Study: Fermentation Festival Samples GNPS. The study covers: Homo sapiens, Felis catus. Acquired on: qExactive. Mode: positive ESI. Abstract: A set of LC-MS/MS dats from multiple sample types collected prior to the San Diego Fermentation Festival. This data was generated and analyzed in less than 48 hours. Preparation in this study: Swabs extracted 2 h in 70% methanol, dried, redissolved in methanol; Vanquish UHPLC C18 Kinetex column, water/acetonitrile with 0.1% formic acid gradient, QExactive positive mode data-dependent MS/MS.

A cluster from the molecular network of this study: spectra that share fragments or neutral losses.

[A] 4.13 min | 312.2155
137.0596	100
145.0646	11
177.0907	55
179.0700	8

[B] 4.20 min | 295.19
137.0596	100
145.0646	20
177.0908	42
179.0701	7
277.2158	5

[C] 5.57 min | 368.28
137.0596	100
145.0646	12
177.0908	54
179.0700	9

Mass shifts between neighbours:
C = A +C4H8 (56.0645)
A = B +H3N (17.0255)

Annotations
A: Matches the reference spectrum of 6-Gingerol. Formula C17H26O4, ion [M+NH4]+, structure CCCCCC(O)CC(=O)CCc1ccc(O)c(OC)c1.
C: [M+NH4]+ of 10-Gingerol (C21H34O4); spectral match. C(CCCCCCCC)C(O)CC(=O)CCc1ccc(O)c(OC)c1 Chain, branch and double-bond positions are not determined.
B: C17H26O4, seen as [M+H]+. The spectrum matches 6-Gingerol, CCCCCC(O)CC(=O)CCc1ccc(O)c(OC)c1 (MSI level 2).
